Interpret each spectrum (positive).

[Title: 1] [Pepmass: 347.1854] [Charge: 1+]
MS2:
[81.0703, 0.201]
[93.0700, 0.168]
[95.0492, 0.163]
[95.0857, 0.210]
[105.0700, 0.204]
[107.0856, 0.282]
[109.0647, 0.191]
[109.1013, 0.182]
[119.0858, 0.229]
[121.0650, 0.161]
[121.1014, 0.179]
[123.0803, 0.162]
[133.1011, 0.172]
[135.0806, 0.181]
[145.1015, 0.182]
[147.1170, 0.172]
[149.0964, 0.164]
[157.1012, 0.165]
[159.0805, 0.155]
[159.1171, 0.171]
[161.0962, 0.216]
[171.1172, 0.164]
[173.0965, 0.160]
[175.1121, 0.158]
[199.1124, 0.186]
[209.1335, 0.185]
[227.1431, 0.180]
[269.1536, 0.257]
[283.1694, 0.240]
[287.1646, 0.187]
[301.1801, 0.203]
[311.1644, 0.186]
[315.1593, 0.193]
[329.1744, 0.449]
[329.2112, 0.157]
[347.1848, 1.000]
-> Composition C20H27O5+; not identified further. (p = 1.00). Retention 8.3 min.
Assigned peaks: m/z 81.0703 C6H9+ | m/z 93.0700 C7H9+ | m/z 95.0492 C6H7O+ | m/z 95.0857 C7H11+ | m/z 105.0700 C8H9+ | m/z 107.0856 C8H11+ | m/z 109.0647 C7H9O+ | m/z 109.1013 C8H13+ | m/z 119.0858 C9H11+ | m/z 121.0650 C8H9O+ | m/z 123.0803 C8H11O+ | m/z 147.1170 C11H15+ | m/z 149.0964 C10H13O+ | m/z 157.1012 C12H13+ | m/z 159.0805 C11H11O+ | m/z 159.1171 C12H15+ | m/z 161.0962 C11H13O+ | m/z 171.1172 C13H15+ | m/z 173.0965 C12H13O+ | m/z 175.1121 C12H15O+ | m/z 199.1124 C14H15O+ | m/z 209.1335 C16H17+ | m/z 227.1431 C16H19O+ | m/z 269.1536 C18H21O2+ (loss of C2H6O3) | m/z 283.1694 C19H23O2+ (loss of CH2O2 + H2O) | m/z 287.1646 C18H23O3+ (loss of C2H4O2) | m/z 301.1801 C19H25O3+ (loss of CH2O2) | m/z 311.1644 C20H23O3+ (loss of 2 H2O) | m/z 315.1593 C19H23O4+ (loss of CH4O) | m/z 329.1744 C20H25O4+ (loss of H2O) | m/z 347.1848 C20H27O5+ (precursor)

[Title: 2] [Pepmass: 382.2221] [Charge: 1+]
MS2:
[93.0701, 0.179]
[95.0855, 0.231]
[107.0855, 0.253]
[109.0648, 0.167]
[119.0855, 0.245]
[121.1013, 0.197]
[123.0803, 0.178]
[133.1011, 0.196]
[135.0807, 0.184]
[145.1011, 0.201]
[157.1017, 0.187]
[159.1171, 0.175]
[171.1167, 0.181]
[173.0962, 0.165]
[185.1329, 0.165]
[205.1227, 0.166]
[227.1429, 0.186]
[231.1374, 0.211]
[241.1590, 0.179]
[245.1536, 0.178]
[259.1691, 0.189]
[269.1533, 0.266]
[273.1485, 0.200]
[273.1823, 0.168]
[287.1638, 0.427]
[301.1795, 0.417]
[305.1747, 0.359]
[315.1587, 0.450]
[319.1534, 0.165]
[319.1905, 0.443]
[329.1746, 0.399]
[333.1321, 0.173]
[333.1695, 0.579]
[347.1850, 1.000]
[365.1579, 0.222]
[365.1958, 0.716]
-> C20H32NO6+; most likely C20H28O6 as [M+NH4]+. No structure assigned. (p = 0.98). Retention 8.3 min.
Assigned peaks: m/z 93.0701 C7H9+ | m/z 95.0855 C7H11+ | m/z 107.0855 C8H11+ | m/z 109.0648 C7H9O+ | m/z 119.0855 C9H11+ | m/z 123.0803 C8H11O+ | m/z 157.1017 C12H13+ | m/z 159.1171 C12H15+ | m/z 171.1167 C13H15+ | m/z 173.0962 C12H13O+ | m/z 185.1329 C14H17+ | m/z 205.1227 C13H17O2+ | m/z 231.1374 C15H19O2+ | m/z 241.1590 C17H21O+ | m/z 245.1536 C16H21O2+ | m/z 259.1691 C17H23O2+ | m/z 269.1533 C18H21O2+ | m/z 273.1485 C17H21O3+ | m/z 287.1638 C18H23O3+ (loss of C2H9NO3) | m/z 301.1795 C19H25O3+ (loss of CH7NO3) | m/z 305.1747 C18H25O4+ (loss of C2H7NO2) | m/z 315.1587 C19H23O4+ (loss of CH9NO2) | m/z 319.1534 C18H23O5+ (loss of C2H9NO) | m/z 319.1905 C19H27O4+ (loss of CH5NO2) | m/z 329.1746 C20H25O4+ (loss of 2 H2O + NH3) | m/z 333.1695 C19H25O5+ (loss of CH7NO) | m/z 347.1850 C20H27O5+ (loss of H2O + NH3) | m/z 365.1958 C20H29O6+ (loss of NH3)

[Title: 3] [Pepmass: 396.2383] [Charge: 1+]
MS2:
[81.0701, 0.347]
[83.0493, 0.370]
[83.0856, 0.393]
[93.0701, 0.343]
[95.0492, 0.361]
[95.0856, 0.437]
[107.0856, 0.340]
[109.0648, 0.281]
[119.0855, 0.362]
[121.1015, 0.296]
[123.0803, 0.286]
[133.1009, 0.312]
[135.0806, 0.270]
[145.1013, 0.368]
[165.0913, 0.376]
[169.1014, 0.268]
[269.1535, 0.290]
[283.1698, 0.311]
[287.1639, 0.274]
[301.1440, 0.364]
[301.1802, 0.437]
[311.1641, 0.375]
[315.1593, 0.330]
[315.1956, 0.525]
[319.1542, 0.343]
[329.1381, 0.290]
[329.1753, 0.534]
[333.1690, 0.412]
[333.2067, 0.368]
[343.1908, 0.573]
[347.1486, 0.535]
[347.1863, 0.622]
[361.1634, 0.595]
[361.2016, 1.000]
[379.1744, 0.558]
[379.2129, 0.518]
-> C21H34NO6+; most likely C21H30O6 as [M+NH4]+. No structure assigned. (p = 0.98). Retention 8.4 min.
Assigned peaks: m/z 81.0701 C6H9+ | m/z 83.0493 C5H7O+ | m/z 83.0856 C6H11+ | m/z 93.0701 C7H9+ | m/z 95.0492 C6H7O+ | m/z 95.0856 C7H11+ | m/z 107.0856 C8H11+ | m/z 109.0648 C7H9O+ | m/z 119.0855 C9H11+ | m/z 123.0803 C8H11O+ | m/z 165.0913 C10H13O2+ | m/z 169.1014 C13H13+ | m/z 269.1535 C18H21O2+ | m/z 283.1698 C19H23O2+ | m/z 287.1639 C18H23O3+ | m/z 301.1440 C18H21O4+ (loss of C3H13NO2) | m/z 301.1802 C19H25O3+ (loss of C2H9NO3) | m/z 311.1641 C20H23O3+ (loss of CH11NO3) | m/z 315.1593 C19H23O4+ (loss of C2H11NO2) | m/z 315.1956 C20H27O3+ (loss of CH7NO3) | m/z 319.1542 C18H23O5+ (loss of C3H11NO) | m/z 329.1753 C20H25O4+ (loss of CH9NO2) | m/z 333.1690 C19H25O5+ (loss of C2H9NO) | m/z 333.2067 C20H29O4+ (loss of CH5NO2) | m/z 343.1908 C21H27O4+ (loss of 2 H2O + NH3) | m/z 347.1863 C20H27O5+ (loss of CH7NO) | m/z 361.2016 C21H29O5+ (loss of H2O + NH3) | m/z 379.2129 C21H31O6+ (loss of NH3)

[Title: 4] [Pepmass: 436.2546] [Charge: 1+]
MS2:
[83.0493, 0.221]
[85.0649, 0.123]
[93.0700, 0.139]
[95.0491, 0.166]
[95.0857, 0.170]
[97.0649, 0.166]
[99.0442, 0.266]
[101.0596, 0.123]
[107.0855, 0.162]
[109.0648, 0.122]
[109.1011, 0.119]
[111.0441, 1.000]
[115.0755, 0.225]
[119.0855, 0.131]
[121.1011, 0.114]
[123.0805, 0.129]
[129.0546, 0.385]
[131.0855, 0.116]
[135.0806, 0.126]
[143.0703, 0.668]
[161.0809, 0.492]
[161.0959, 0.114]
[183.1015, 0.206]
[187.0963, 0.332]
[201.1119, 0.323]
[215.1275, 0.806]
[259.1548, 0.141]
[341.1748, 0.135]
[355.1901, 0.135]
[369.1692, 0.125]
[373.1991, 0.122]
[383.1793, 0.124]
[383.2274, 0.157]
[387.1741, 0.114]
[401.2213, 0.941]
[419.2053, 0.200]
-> C20H38NO9+; most likely C20H34O9 as [M+NH4]+. No structure assigned. (p = 0.97). Retention 8.4 min.
Assigned peaks: m/z 83.0493 C5H7O+ | m/z 85.0649 C5H9O+ | m/z 93.0700 C7H9+ | m/z 95.0491 C6H7O+ | m/z 95.0857 C7H11+ | m/z 97.0649 C6H9O+ | m/z 99.0442 C5H7O2+ | m/z 101.0596 C5H9O2+ | m/z 107.0855 C8H11+ | m/z 109.0648 C7H9O+ | m/z 109.1011 C8H13+ | m/z 111.0441 C6H7O2+ | m/z 115.0755 C6H11O2+ | m/z 119.0855 C9H11+ | m/z 123.0805 C8H11O+ | m/z 129.0546 C6H9O3+ | m/z 131.0855 C10H11+ | m/z 143.0703 C7H11O3+ | m/z 161.0809 C7H13O4+ | m/z 161.0959 C11H13O+ | m/z 183.1015 C10H15O3+ | m/z 187.0963 C9H15O4+ | m/z 201.1119 C10H17O4+ | m/z 215.1275 C11H19O4+ | m/z 259.1548 C13H23O5+ | m/z 383.2274 C17H35O9+ (loss of C3H3N)

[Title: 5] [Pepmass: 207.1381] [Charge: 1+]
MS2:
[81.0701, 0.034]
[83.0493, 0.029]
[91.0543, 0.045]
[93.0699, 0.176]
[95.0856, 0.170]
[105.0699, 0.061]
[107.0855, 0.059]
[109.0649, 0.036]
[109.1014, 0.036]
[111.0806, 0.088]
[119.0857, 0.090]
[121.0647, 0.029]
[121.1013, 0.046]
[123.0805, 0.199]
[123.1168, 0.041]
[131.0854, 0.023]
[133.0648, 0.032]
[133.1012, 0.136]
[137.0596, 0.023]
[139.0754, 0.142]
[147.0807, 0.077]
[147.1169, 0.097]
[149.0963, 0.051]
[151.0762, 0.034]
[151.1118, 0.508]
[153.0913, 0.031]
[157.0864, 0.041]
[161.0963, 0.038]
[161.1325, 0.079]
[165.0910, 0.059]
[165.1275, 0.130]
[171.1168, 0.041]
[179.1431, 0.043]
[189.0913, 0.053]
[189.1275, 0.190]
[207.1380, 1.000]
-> Composition C13H19O2+; not identified further. (p = 1.00). Retention 8.4 min.
Assigned peaks: m/z 81.0701 C6H9+ | m/z 83.0493 C5H7O+ | m/z 91.0543 C7H7+ | m/z 93.0699 C7H9+ | m/z 95.0856 C7H11+ | m/z 105.0699 C8H9+ | m/z 107.0855 C8H11+ | m/z 109.0649 C7H9O+ (loss of C6H10O) | m/z 109.1014 C8H13+ (loss of C5H6O2) | m/z 111.0806 C7H11O+ (loss of C6H8O) | m/z 119.0857 C9H11+ (loss of C4H8O2) | m/z 121.0647 C8H9O+ (loss of C5H10O) | m/z 123.0805 C8H11O+ (loss of C5H8O) | m/z 123.1168 C9H15+ (loss of C4H4O2) | m/z 131.0854 C10H11+ (loss of C3H8O2) | m/z 133.0648 C9H9O+ (loss of C4H10O) | m/z 137.0596 C8H9O2+ (loss of C5H10) | m/z 139.0754 C8H11O2+ (loss of C5H8) | m/z 147.0807 C10H11O+ (loss of C3H8O) | m/z 147.1169 C11H15+ (loss of C2H4O2) | m/z 149.0963 C10H13O+ (loss of C3H6O) | m/z 151.0762 C9H11O2+ (loss of C4H8) | m/z 151.1118 C10H15O+ (loss of C3H4O) | m/z 153.0913 C9H13O2+ (loss of C4H6) | m/z 161.0963 C11H13O+ (loss of C2H6O) | m/z 161.1325 C12H17+ (loss of CH2O2) | m/z 165.0910 C10H13O2+ (loss of C3H6) | m/z 165.1275 C11H17O+ (loss of C2H2O) | m/z 171.1168 C13H15+ (loss of 2 H2O) | m/z 179.1431 C12H19O+ (loss of CO) | m/z 189.1275 C13H17O+ (loss of H2O) | m/z 207.1380 C13H19O2+ (precursor)

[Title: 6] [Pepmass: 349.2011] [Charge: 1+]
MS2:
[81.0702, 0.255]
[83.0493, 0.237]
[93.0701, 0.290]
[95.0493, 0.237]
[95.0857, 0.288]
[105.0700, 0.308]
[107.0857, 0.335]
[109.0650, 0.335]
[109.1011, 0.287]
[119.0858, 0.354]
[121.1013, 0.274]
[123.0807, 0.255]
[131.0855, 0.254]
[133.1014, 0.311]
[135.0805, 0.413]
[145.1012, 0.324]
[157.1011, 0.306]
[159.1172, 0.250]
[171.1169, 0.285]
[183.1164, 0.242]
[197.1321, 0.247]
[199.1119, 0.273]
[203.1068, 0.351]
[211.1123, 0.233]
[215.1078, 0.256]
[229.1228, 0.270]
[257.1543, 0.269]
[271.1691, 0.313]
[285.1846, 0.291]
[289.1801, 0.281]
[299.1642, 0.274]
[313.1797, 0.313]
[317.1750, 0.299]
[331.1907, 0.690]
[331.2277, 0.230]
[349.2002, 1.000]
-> Composition C20H29O5+; not identified further. (p = 0.99). Retention 8.4 min.
Assigned peaks: m/z 81.0702 C6H9+ | m/z 83.0493 C5H7O+ | m/z 93.0701 C7H9+ | m/z 95.0493 C6H7O+ | m/z 95.0857 C7H11+ | m/z 105.0700 C8H9+ | m/z 107.0857 C8H11+ | m/z 109.0650 C7H9O+ | m/z 109.1011 C8H13+ | m/z 119.0858 C9H11+ | m/z 123.0807 C8H11O+ | m/z 131.0855 C10H11+ | m/z 157.1011 C12H13+ | m/z 159.1172 C12H15+ | m/z 171.1169 C13H15+ | m/z 183.1164 C14H15+ | m/z 197.1321 C15H17+ | m/z 199.1119 C14H15O+ | m/z 203.1068 C13H15O2+ | m/z 215.1078 C14H15O2+ | m/z 229.1228 C15H17O2+ | m/z 257.1543 C17H21O2+ (loss of C3H8O3) | m/z 271.1691 C18H23O2+ (loss of C2H6O3) | m/z 285.1846 C19H25O2+ (loss of CH2O2 + H2O) | m/z 289.1801 C18H25O3+ (loss of C2H4O2) | m/z 299.1642 C19H23O3+ (loss of CH6O2) | m/z 313.1797 C20H25O3+ (loss of 2 H2O) | m/z 317.1750 C19H25O4+ (loss of CH4O) | m/z 331.1907 C20H27O4+ (loss of H2O) | m/z 349.2002 C20H29O5+ (precursor)

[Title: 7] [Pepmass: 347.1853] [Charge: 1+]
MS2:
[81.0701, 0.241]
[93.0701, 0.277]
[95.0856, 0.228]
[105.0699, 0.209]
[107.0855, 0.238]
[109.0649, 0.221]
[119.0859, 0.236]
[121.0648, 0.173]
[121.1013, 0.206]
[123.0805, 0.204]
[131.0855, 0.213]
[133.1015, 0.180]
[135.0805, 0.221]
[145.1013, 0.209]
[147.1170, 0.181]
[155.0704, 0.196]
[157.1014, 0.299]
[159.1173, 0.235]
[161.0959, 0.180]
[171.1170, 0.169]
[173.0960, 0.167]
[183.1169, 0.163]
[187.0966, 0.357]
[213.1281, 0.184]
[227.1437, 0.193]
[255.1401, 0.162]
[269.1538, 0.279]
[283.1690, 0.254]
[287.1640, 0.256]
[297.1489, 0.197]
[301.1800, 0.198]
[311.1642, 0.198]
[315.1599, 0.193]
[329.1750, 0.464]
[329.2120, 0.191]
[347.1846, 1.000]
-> Composition C20H27O5+; not identified further. (p = 1.00). Retention 8.4 min.
Assigned peaks: m/z 81.0701 C6H9+ | m/z 93.0701 C7H9+ | m/z 95.0856 C7H11+ | m/z 105.0699 C8H9+ | m/z 107.0855 C8H11+ | m/z 109.0649 C7H9O+ | m/z 119.0859 C9H11+ | m/z 121.0648 C8H9O+ | m/z 123.0805 C8H11O+ | m/z 131.0855 C10H11+ | m/z 147.1170 C11H15+ | m/z 155.0704 C8H11O3+ | m/z 157.1014 C12H13+ | m/z 159.1173 C12H15+ | m/z 161.0959 C11H13O+ | m/z 171.1170 C13H15+ | m/z 173.0960 C12H13O+ | m/z 183.1169 C14H15+ | m/z 187.0966 C9H15O4+ | m/z 213.1281 C15H17O+ | m/z 227.1437 C16H19O+ | m/z 269.1538 C18H21O2+ (loss of C2H6O3) | m/z 283.1690 C19H23O2+ (loss of CH2O2 + H2O) | m/z 287.1640 C18H23O3+ (loss of C2H4O2) | m/z 297.1489 C19H21O3+ (loss of CH6O2) | m/z 301.1800 C19H25O3+ (loss of CH2O2) | m/z 311.1642 C20H23O3+ (loss of 2 H2O) | m/z 315.1599 C19H23O4+ (loss of CH4O) | m/z 329.1750 C20H25O4+ (loss of H2O) | m/z 347.1846 C20H27O5+ (precursor)

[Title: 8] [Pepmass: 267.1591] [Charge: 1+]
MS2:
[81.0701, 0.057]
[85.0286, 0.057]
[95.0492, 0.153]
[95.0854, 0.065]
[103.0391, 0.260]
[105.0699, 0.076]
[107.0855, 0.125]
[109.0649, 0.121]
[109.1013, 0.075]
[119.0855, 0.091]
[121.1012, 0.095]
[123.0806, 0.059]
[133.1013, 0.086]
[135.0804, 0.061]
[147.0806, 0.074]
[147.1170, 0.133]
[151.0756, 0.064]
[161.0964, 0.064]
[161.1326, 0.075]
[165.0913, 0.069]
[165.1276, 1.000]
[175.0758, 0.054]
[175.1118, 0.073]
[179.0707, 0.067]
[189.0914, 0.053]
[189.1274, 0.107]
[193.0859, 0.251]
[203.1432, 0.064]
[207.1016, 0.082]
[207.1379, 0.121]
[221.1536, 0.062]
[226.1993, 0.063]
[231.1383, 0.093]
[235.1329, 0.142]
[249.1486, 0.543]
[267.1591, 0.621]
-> Composition C15H23O4+; not identified further. (p = 1.00). Retention 8.4 min.
Assigned peaks: m/z 81.0701 C6H9+ | m/z 85.0286 C4H5O2+ | m/z 95.0492 C6H7O+ | m/z 95.0854 C7H11+ | m/z 103.0391 C4H7O3+ | m/z 105.0699 C8H9+ | m/z 107.0855 C8H11+ | m/z 109.0649 C7H9O+ | m/z 109.1013 C8H13+ | m/z 119.0855 C9H11+ | m/z 123.0806 C8H11O+ | m/z 147.0806 C10H11O+ | m/z 147.1170 C11H15+ | m/z 151.0756 C9H11O2+ | m/z 161.0964 C11H13O+ | m/z 161.1326 C12H17+ | m/z 165.0913 C10H13O2+ | m/z 165.1276 C11H17O+ | m/z 175.1118 C12H15O+ (loss of C3H8O3) | m/z 179.0707 C10H11O3+ (loss of C5H12O) | m/z 189.0914 C12H13O2+ (loss of C3H10O2) | m/z 189.1274 C13H17O+ (loss of C2H6O3) | m/z 193.0859 C11H13O3+ (loss of C4H10O) | m/z 203.1432 C14H19O+ (loss of CH2O2 + H2O) | m/z 207.1016 C12H15O3+ (loss of C3H8O) | m/z 207.1379 C13H19O2+ (loss of C2H4O2) | m/z 221.1536 C14H21O2+ (loss of CH2O2) | m/z 231.1383 C15H19O2+ (loss of 2 H2O) | m/z 235.1329 C14H19O3+ (loss of CH4O) | m/z 249.1486 C15H21O3+ (loss of H2O) | m/z 267.1591 C15H23O4+ (precursor)

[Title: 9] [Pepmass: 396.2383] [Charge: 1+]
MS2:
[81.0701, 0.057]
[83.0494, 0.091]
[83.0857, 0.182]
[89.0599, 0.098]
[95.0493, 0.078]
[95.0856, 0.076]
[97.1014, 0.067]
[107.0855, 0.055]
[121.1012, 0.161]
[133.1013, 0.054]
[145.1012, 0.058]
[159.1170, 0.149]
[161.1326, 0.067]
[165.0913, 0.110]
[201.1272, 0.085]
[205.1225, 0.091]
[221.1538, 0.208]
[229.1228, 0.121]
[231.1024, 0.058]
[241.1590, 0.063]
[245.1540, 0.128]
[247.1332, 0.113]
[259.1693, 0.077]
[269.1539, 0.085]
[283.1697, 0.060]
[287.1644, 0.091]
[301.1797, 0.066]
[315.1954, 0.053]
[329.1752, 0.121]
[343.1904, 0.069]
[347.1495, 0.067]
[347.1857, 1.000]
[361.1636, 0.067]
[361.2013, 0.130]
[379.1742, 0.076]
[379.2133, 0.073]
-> C21H34NO6+; most likely C21H30O6 as [M+NH4]+. No structure assigned. (p = 0.97). Retention 8.5 min.
Assigned peaks: m/z 81.0701 C6H9+ | m/z 83.0494 C5H7O+ | m/z 83.0857 C6H11+ | m/z 95.0493 C6H7O+ | m/z 95.0856 C7H11+ | m/z 97.1014 C7H13+ | m/z 107.0855 C8H11+ | m/z 159.1170 C12H15+ | m/z 161.1326 C12H17+ | m/z 165.0913 C10H13O2+ | m/z 201.1272 C14H17O+ | m/z 205.1225 C13H17O2+ | m/z 221.1538 C14H21O2+ | m/z 245.1540 C16H21O2+ | m/z 247.1332 C15H19O3+ | m/z 259.1693 C17H23O2+ | m/z 269.1539 C18H21O2+ | m/z 283.1697 C19H23O2+ | m/z 287.1644 C18H23O3+ | m/z 301.1797 C19H25O3+ (loss of C2H9NO3) | m/z 315.1954 C20H27O3+ (loss of CH7NO3) | m/z 329.1752 C20H25O4+ (loss of CH9NO2) | m/z 343.1904 C21H27O4+ (loss of 2 H2O + NH3) | m/z 347.1857 C20H27O5+ (loss of CH7NO) | m/z 361.2013 C21H29O5+ (loss of H2O + NH3)

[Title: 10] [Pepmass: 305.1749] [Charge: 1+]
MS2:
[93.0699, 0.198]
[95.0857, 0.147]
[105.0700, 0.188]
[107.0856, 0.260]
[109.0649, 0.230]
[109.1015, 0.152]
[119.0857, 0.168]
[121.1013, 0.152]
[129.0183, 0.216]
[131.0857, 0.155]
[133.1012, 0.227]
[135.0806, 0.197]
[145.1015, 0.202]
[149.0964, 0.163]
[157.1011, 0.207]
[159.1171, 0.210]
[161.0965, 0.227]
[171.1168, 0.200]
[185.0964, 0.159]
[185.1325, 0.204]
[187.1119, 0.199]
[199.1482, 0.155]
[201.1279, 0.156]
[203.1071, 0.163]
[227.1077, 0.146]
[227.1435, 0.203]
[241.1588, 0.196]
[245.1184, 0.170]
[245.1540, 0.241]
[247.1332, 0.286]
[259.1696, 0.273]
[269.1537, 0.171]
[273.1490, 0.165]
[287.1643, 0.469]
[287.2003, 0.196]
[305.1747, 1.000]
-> Composition C18H25O4+; not identified further. (p = 1.00). Retention 8.5 min.
Assigned peaks: m/z 93.0699 C7H9+ | m/z 95.0857 C7H11+ | m/z 105.0700 C8H9+ | m/z 107.0856 C8H11+ | m/z 109.0649 C7H9O+ | m/z 109.1015 C8H13+ | m/z 119.0857 C9H11+ | m/z 129.0183 C5H5O4+ | m/z 131.0857 C10H11+ | m/z 149.0964 C10H13O+ | m/z 157.1011 C12H13+ | m/z 159.1171 C12H15+ | m/z 161.0965 C11H13O+ | m/z 171.1168 C13H15+ | m/z 185.0964 C13H13O+ | m/z 185.1325 C14H17+ | m/z 187.1119 C13H15O+ | m/z 199.1482 C15H19+ | m/z 201.1279 C14H17O+ | m/z 203.1071 C13H15O2+ | m/z 227.1077 C15H15O2+ (loss of C3H10O2) | m/z 227.1435 C16H19O+ (loss of C2H6O3) | m/z 241.1588 C17H21O+ (loss of CH2O2 + H2O) | m/z 245.1184 C15H17O3+ (loss of C3H8O) | m/z 245.1540 C16H21O2+ (loss of C2H4O2) | m/z 247.1332 C15H19O3+ (loss of C3H6O) | m/z 259.1696 C17H23O2+ (loss of CH2O2) | m/z 269.1537 C18H21O2+ (loss of 2 H2O) | m/z 273.1490 C17H21O3+ (loss of CH4O) | m/z 287.1643 C18H23O3+ (loss of H2O) | m/z 305.1747 C18H25O4+ (precursor)

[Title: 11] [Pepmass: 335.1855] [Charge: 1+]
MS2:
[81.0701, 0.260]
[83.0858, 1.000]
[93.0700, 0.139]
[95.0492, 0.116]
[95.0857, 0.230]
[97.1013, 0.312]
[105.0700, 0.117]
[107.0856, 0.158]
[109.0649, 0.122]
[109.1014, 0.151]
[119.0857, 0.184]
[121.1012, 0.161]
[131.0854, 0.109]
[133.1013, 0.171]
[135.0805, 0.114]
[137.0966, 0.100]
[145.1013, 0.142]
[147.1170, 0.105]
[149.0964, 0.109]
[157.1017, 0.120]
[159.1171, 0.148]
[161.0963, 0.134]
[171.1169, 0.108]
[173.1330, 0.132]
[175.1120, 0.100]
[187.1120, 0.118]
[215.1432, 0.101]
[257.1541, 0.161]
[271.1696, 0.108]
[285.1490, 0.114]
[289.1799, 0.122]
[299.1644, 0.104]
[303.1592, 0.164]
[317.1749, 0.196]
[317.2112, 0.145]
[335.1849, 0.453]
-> Composition C19H27O5+; not identified further. (p = 1.00). Retention 8.5 min.
Assigned peaks: m/z 81.0701 C6H9+ | m/z 83.0858 C6H11+ | m/z 93.0700 C7H9+ | m/z 95.0492 C6H7O+ | m/z 95.0857 C7H11+ | m/z 97.1013 C7H13+ | m/z 105.0700 C8H9+ | m/z 107.0856 C8H11+ | m/z 109.0649 C7H9O+ | m/z 109.1014 C8H13+ | m/z 119.0857 C9H11+ | m/z 131.0854 C10H11+ | m/z 137.0966 C9H13O+ | m/z 147.1170 C11H15+ | m/z 149.0964 C10H13O+ | m/z 157.1017 C12H13+ | m/z 159.1171 C12H15+ | m/z 161.0963 C11H13O+ | m/z 171.1169 C13H15+ | m/z 173.1330 C13H17+ | m/z 175.1120 C12H15O+ | m/z 187.1120 C13H15O+ | m/z 215.1432 C15H19O+ | m/z 257.1541 C17H21O2+ (loss of C2H6O3) | m/z 271.1696 C18H23O2+ (loss of CH2O2 + H2O) | m/z 285.1490 C18H21O3+ (loss of CH6O2) | m/z 289.1799 C18H25O3+ (loss of CH2O2) | m/z 299.1644 C19H23O3+ (loss of 2 H2O) | m/z 303.1592 C18H23O4+ (loss of CH4O) | m/z 317.1749 C19H25O4+ (loss of H2O) | m/z 335.1849 C19H27O5+ (precursor)

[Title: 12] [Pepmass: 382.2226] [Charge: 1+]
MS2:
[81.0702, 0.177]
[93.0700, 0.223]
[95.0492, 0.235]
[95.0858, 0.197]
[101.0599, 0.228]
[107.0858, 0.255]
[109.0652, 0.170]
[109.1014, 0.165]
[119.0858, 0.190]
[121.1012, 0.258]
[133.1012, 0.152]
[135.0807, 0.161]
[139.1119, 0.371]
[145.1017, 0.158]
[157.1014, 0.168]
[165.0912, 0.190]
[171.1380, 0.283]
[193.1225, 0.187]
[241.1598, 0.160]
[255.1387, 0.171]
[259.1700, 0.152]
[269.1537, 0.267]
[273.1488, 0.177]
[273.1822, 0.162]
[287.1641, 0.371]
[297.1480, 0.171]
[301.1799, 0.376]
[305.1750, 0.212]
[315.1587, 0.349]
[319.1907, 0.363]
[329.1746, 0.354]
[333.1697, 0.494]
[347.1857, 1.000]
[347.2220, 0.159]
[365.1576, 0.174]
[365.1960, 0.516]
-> C20H32NO6+; most likely C20H28O6 as [M+NH4]+. No structure assigned. (p = 0.95). Retention 8.5 min.
Assigned peaks: m/z 81.0702 C6H9+ | m/z 93.0700 C7H9+ | m/z 95.0492 C6H7O+ | m/z 95.0858 C7H11+ | m/z 101.0599 C5H9O2+ | m/z 107.0858 C8H11+ | m/z 109.0652 C7H9O+ | m/z 109.1014 C8H13+ | m/z 119.0858 C9H11+ | m/z 139.1119 C9H15O+ | m/z 157.1014 C12H13+ | m/z 165.0912 C10H13O2+ | m/z 171.1380 C10H19O2+ | m/z 193.1225 C12H17O2+ | m/z 241.1598 C17H21O+ | m/z 255.1387 C17H19O2+ | m/z 259.1700 C17H23O2+ | m/z 269.1537 C18H21O2+ | m/z 273.1488 C17H21O3+ | m/z 287.1641 C18H23O3+ (loss of C2H9NO3) | m/z 297.1480 C19H21O3+ (loss of CH11NO3) | m/z 301.1799 C19H25O3+ (loss of CH7NO3) | m/z 305.1750 C18H25O4+ (loss of C2H7NO2) | m/z 315.1587 C19H23O4+ (loss of CH9NO2) | m/z 319.1907 C19H27O4+ (loss of CH5NO2) | m/z 329.1746 C20H25O4+ (loss of 2 H2O + NH3) | m/z 333.1697 C19H25O5+ (loss of CH7NO) | m/z 347.1857 C20H27O5+ (loss of H2O + NH3) | m/z 365.1960 C20H29O6+ (loss of NH3)

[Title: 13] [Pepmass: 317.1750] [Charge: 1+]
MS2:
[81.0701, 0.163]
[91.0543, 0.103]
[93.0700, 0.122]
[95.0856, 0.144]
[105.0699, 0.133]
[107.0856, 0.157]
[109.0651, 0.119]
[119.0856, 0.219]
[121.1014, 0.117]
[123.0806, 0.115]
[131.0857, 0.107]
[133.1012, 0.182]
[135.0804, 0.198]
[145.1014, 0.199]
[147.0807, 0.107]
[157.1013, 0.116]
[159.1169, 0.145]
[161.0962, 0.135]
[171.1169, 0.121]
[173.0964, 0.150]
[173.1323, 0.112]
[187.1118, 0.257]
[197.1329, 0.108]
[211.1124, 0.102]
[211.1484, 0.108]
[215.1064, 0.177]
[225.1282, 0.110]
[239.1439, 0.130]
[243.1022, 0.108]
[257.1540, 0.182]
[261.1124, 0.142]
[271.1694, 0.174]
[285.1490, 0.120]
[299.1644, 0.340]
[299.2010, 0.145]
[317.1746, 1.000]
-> Composition C19H25O4+; not identified further. (p = 0.99). Retention 8.5 min.
Assigned peaks: m/z 81.0701 C6H9+ | m/z 91.0543 C7H7+ | m/z 93.0700 C7H9+ | m/z 95.0856 C7H11+ | m/z 105.0699 C8H9+ | m/z 107.0856 C8H11+ | m/z 109.0651 C7H9O+ | m/z 119.0856 C9H11+ | m/z 123.0806 C8H11O+ | m/z 131.0857 C10H11+ | m/z 147.0807 C10H11O+ | m/z 157.1013 C12H13+ | m/z 159.1169 C12H15+ | m/z 161.0962 C11H13O+ | m/z 171.1169 C13H15+ | m/z 173.0964 C12H13O+ | m/z 173.1323 C13H17+ | m/z 187.1118 C13H15O+ | m/z 197.1329 C15H17+ | m/z 211.1124 C15H15O+ | m/z 211.1484 C16H19+ | m/z 215.1064 C14H15O2+ | m/z 225.1282 C16H17O+ (loss of C3H8O3) | m/z 239.1439 C17H19O+ (loss of C2H6O3) | m/z 243.1022 C15H15O3+ (loss of C4H10O) | m/z 257.1540 C17H21O2+ (loss of C2H4O2) | m/z 261.1124 C15H17O4+ (loss of C4H8) | m/z 271.1694 C18H23O2+ (loss of CH2O2) | m/z 285.1490 C18H21O3+ (loss of CH4O) | m/z 299.1644 C19H23O3+ (loss of H2O) | m/z 317.1746 C19H25O4+ (precursor)

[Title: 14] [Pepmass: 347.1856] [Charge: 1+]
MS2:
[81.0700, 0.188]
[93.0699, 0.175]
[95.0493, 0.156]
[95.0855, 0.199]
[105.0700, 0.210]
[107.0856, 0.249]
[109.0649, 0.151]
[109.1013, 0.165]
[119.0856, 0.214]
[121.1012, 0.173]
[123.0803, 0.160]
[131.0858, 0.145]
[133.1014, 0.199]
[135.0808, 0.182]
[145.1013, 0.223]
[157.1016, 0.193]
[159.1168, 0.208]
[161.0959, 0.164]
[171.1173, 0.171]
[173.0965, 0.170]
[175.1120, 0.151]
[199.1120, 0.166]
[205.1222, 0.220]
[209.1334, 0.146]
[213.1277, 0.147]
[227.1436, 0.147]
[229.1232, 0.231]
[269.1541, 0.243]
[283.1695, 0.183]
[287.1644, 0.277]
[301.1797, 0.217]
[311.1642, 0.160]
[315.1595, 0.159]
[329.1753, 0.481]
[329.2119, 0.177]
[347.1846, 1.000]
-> Composition C20H27O5+; not identified further. (p = 1.00). Retention 8.5 min.
Assigned peaks: m/z 81.0700 C6H9+ | m/z 93.0699 C7H9+ | m/z 95.0493 C6H7O+ | m/z 95.0855 C7H11+ | m/z 105.0700 C8H9+ | m/z 107.0856 C8H11+ | m/z 109.0649 C7H9O+ | m/z 109.1013 C8H13+ | m/z 119.0856 C9H11+ | m/z 123.0803 C8H11O+ | m/z 131.0858 C10H11+ | m/z 157.1016 C12H13+ | m/z 159.1168 C12H15+ | m/z 161.0959 C11H13O+ | m/z 171.1173 C13H15+ | m/z 173.0965 C12H13O+ | m/z 175.1120 C12H15O+ | m/z 199.1120 C14H15O+ | m/z 205.1222 C13H17O2+ | m/z 209.1334 C16H17+ | m/z 213.1277 C15H17O+ | m/z 227.1436 C16H19O+ | m/z 229.1232 C15H17O2+ | m/z 269.1541 C18H21O2+ (loss of C2H6O3) | m/z 283.1695 C19H23O2+ (loss of CH2O2 + H2O) | m/z 287.1644 C18H23O3+ (loss of C2H4O2) | m/z 301.1797 C19H25O3+ (loss of CH2O2) | m/z 311.1642 C20H23O3+ (loss of 2 H2O) | m/z 315.1595 C19H23O4+ (loss of CH4O) | m/z 329.1753 C20H25O4+ (loss of H2O) | m/z 347.1846 C20H27O5+ (precursor)

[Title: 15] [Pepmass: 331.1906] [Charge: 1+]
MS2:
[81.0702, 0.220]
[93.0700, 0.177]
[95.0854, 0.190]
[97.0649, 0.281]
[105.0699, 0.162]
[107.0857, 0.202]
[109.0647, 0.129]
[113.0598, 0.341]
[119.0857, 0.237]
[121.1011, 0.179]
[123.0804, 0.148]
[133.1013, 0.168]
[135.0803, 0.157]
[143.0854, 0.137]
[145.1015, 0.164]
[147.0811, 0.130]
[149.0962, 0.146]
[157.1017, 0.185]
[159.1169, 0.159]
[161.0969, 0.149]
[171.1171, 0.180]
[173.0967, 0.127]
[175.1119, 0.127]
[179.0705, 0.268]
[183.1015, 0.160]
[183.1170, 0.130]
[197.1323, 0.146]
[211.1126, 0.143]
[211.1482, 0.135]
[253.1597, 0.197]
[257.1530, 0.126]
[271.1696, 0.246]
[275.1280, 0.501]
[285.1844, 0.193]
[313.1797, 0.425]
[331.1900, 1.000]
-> Composition C20H27O4+; not identified further. (p = 1.00). Retention 8.5 min.
Assigned peaks: m/z 81.0702 C6H9+ | m/z 93.0700 C7H9+ | m/z 95.0854 C7H11+ | m/z 97.0649 C6H9O+ | m/z 105.0699 C8H9+ | m/z 107.0857 C8H11+ | m/z 109.0647 C7H9O+ | m/z 113.0598 C6H9O2+ | m/z 119.0857 C9H11+ | m/z 123.0804 C8H11O+ | m/z 143.0854 C11H11+ | m/z 147.0811 C10H11O+ | m/z 149.0962 C10H13O+ | m/z 157.1017 C12H13+ | m/z 159.1169 C12H15+ | m/z 161.0969 C11H13O+ | m/z 171.1171 C13H15+ | m/z 173.0967 C12H13O+ | m/z 175.1119 C12H15O+ | m/z 179.0705 C10H11O3+ | m/z 183.1015 C10H15O3+ | m/z 183.1170 C14H15+ | m/z 197.1323 C15H17+ | m/z 211.1126 C15H15O+ | m/z 211.1482 C16H19+ | m/z 253.1597 C18H21O+ (loss of C2H6O3) | m/z 257.1530 C17H21O2+ (loss of C3H6O2) | m/z 271.1696 C18H23O2+ (loss of C2H4O2) | m/z 275.1280 C16H19O4+ (loss of C4H8) | m/z 285.1844 C19H25O2+ (loss of CH2O2) | m/z 313.1797 C20H25O3+ (loss of H2O) | m/z 331.1900 C20H27O4+ (precursor)

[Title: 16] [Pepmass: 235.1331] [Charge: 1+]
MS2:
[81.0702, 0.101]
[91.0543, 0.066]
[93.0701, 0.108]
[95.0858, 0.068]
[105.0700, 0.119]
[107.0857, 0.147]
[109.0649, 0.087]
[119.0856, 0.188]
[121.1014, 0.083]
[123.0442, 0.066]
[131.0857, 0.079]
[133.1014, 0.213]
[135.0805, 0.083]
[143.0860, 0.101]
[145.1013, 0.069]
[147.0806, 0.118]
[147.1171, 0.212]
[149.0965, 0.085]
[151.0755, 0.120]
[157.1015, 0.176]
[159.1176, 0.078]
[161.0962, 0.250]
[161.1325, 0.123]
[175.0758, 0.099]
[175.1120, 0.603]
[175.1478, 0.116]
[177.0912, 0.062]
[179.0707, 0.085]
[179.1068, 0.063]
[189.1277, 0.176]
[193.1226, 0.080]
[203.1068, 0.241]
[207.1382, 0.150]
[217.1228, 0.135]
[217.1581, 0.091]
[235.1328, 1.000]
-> Composition C14H19O3+; not identified further. (p = 1.00). Retention 8.5 min.
Assigned peaks: m/z 81.0702 C6H9+ | m/z 91.0543 C7H7+ | m/z 93.0701 C7H9+ | m/z 95.0858 C7H11+ | m/z 105.0700 C8H9+ | m/z 107.0857 C8H11+ | m/z 109.0649 C7H9O+ | m/z 119.0856 C9H11+ | m/z 123.0442 C7H7O2+ | m/z 131.0857 C10H11+ | m/z 143.0860 C11H11+ (loss of C3H8O3) | m/z 147.0806 C10H11O+ (loss of C4H8O2) | m/z 147.1171 C11H15+ (loss of C3H4O3) | m/z 149.0965 C10H13O+ (loss of C4H6O2) | m/z 151.0755 C9H11O2+ (loss of C5H8O) | m/z 157.1015 C12H13+ (loss of C2H6O3) | m/z 159.1176 C12H15+ (loss of C2H4O3) | m/z 161.0962 C11H13O+ (loss of C3H6O2) | m/z 161.1325 C12H17+ (loss of C2H2O3) | m/z 175.0758 C11H11O2+ (loss of C3H8O) | m/z 175.1120 C12H15O+ (loss of C2H4O2) | m/z 177.0912 C11H13O2+ (loss of C3H6O) | m/z 179.0707 C10H11O3+ (loss of C4H8) | m/z 179.1068 C11H15O2+ (loss of C3H4O) | m/z 189.1277 C13H17O+ (loss of CH2O2) | m/z 193.1226 C12H17O2+ (loss of C2H2O) | m/z 203.1068 C13H15O2+ (loss of CH4O) | m/z 207.1382 C13H19O2+ (loss of CO) | m/z 217.1228 C14H17O2+ (loss of H2O) | m/z 235.1328 C14H19O3+ (precursor)

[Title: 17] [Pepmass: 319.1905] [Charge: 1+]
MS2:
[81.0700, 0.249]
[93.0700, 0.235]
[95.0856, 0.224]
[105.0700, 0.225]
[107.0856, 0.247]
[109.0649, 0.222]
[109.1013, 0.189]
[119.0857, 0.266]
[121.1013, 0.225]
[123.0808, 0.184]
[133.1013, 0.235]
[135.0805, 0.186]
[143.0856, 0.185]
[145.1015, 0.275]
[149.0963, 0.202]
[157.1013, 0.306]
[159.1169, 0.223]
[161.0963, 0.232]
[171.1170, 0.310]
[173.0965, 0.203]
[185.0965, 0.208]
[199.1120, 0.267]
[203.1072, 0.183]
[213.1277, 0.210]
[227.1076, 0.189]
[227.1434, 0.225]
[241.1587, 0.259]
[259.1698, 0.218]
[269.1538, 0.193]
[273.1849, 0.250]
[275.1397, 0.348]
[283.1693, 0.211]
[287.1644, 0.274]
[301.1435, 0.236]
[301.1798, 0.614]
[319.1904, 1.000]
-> Composition C19H27O4+; not identified further. (p = 1.00). Retention 8.5 min.
Assigned peaks: m/z 81.0700 C6H9+ | m/z 93.0700 C7H9+ | m/z 95.0856 C7H11+ | m/z 105.0700 C8H9+ | m/z 107.0856 C8H11+ | m/z 109.0649 C7H9O+ | m/z 109.1013 C8H13+ | m/z 119.0857 C9H11+ | m/z 123.0808 C8H11O+ | m/z 143.0856 C11H11+ | m/z 149.0963 C10H13O+ | m/z 157.1013 C12H13+ | m/z 159.1169 C12H15+ | m/z 161.0963 C11H13O+ | m/z 171.1170 C13H15+ | m/z 173.0965 C12H13O+ | m/z 185.0965 C13H13O+ | m/z 199.1120 C14H15O+ | m/z 203.1072 C13H15O2+ | m/z 213.1277 C15H17O+ | m/z 227.1434 C16H19O+ (loss of C3H8O3) | m/z 241.1587 C17H21O+ (loss of C2H6O3) | m/z 259.1698 C17H23O2+ (loss of C2H4O2) | m/z 269.1538 C18H21O2+ (loss of CH6O2) | m/z 273.1849 C18H25O2+ (loss of CH2O2) | m/z 283.1693 C19H23O2+ (loss of 2 H2O) | m/z 287.1644 C18H23O3+ (loss of CH4O) | m/z 301.1798 C19H25O3+ (loss of H2O) | m/z 319.1904 C19H27O4+ (precursor)

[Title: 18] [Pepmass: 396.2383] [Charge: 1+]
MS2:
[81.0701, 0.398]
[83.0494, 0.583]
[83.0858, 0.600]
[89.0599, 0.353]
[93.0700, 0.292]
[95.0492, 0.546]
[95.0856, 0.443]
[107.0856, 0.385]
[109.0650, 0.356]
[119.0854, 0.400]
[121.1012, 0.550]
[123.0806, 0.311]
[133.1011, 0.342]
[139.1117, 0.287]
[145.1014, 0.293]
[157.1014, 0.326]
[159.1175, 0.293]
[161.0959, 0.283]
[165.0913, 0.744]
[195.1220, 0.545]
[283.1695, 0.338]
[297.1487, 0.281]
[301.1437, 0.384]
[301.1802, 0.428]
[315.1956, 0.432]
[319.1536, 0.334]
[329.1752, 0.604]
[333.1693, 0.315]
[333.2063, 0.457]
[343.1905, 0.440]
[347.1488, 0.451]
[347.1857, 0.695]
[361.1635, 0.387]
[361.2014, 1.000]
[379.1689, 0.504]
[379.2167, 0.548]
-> C21H34NO6+; most likely C21H30O6 as [M+NH4]+. No structure assigned. (p = 0.97). Retention 8.6 min.
Assigned peaks: m/z 81.0701 C6H9+ | m/z 83.0494 C5H7O+ | m/z 83.0858 C6H11+ | m/z 93.0700 C7H9+ | m/z 95.0492 C6H7O+ | m/z 95.0856 C7H11+ | m/z 107.0856 C8H11+ | m/z 109.0650 C7H9O+ | m/z 119.0854 C9H11+ | m/z 123.0806 C8H11O+ | m/z 139.1117 C9H15O+ | m/z 157.1014 C12H13+ | m/z 159.1175 C12H15+ | m/z 161.0959 C11H13O+ | m/z 165.0913 C10H13O2+ | m/z 195.1220 C8H19O5+ | m/z 283.1695 C19H23O2+ | m/z 297.1487 C19H21O3+ (loss of C2H13NO3) | m/z 301.1437 C18H21O4+ (loss of C3H13NO2) | m/z 301.1802 C19H25O3+ (loss of C2H9NO3) | m/z 315.1956 C20H27O3+ (loss of CH7NO3) | m/z 319.1536 C18H23O5+ (loss of C3H11NO) | m/z 329.1752 C20H25O4+ (loss of CH9NO2) | m/z 333.1693 C19H25O5+ (loss of C2H9NO) | m/z 333.2063 C20H29O4+ (loss of CH5NO2) | m/z 343.1905 C21H27O4+ (loss of 2 H2O + NH3) | m/z 347.1857 C20H27O5+ (loss of CH7NO) | m/z 361.2014 C21H29O5+ (loss of H2O + NH3)

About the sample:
Source given for the study: Ocean Environmental Samples
Acquired on: Q Exactive
Method: Q Exactive
Study: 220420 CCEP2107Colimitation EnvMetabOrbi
Tags: Ocean
